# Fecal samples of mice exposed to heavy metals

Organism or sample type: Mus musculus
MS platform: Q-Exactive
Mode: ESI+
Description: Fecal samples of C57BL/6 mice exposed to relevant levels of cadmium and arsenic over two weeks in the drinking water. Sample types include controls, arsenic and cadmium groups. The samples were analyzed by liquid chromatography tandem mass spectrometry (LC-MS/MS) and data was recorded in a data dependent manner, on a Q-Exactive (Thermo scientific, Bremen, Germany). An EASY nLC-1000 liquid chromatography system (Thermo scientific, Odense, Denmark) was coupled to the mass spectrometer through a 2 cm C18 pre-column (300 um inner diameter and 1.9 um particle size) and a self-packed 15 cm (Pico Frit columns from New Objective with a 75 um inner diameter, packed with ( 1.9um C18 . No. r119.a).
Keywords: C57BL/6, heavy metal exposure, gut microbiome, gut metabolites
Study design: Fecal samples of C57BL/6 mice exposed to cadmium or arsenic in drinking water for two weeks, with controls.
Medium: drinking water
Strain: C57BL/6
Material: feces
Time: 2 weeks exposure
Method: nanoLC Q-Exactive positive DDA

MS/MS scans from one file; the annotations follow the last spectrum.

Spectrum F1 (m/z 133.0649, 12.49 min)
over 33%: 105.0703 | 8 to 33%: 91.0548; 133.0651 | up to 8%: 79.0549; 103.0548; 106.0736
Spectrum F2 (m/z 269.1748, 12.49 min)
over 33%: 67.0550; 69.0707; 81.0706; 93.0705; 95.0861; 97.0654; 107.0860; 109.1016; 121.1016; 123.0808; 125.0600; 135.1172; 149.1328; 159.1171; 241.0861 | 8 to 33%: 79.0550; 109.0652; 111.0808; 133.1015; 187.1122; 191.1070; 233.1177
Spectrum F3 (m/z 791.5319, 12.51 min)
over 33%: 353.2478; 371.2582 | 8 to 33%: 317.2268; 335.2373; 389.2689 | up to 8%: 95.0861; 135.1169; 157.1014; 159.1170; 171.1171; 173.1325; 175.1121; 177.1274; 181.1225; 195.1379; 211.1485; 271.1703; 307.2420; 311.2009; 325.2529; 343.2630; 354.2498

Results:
F1 (133.0649): The ion is C9H9O+.
Peak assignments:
- 79.0549: C6H7+ (C3H2O lost)
- 91.0548: C7H7+ (C2H2O lost)
- 103.0548: C8H7+ (CH2O lost)
- 105.0703: C8H9+ (CO lost)
- 133.0651: C9H9O+ precursor
F2 (269.1748): The ion is C15H25O4+.
Peak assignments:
- 67.0550: C5H7+
- 69.0707: C5H9+
- 79.0550: C6H7+ (C9H18O4 lost)
- 81.0706: C6H9+ (C9H16O4 lost)
- 93.0705: C7H9+ (C8H16O4 lost)
- 95.0861: C7H11+ (C8H14O4 lost)
- 97.0654: C6H9O+ (C9H16O3 lost)
- 107.0860: C8H11+ (C7H14O4 lost)
- 109.0652: C7H9O+ (C8H16O3 lost)
- 109.1016: C8H13+ (C7H12O4 lost)
- 111.0808: C7H11O+ (C8H14O3 lost)
- 121.1016: C9H13+ (C6H12O4 lost)
- 123.0808: C8H11O+ (C7H14O3 lost)
- 125.0600: C7H9O2+ (C8H16O2 lost)
- 133.1015: C10H13+ (C5H12O4 lost)
- 135.1172: C10H15+ (C5H10O4 lost)
- 149.1328: C11H17+ (C4H8O4 lost)
- 159.1171: C12H15+ (C3H10O4 lost)
- 187.1122: C13H15O+ (C2H10O3 lost)
- 191.1070: C12H15O2+ (C3H10O2 lost)
F3 (791.5319): Unknown.
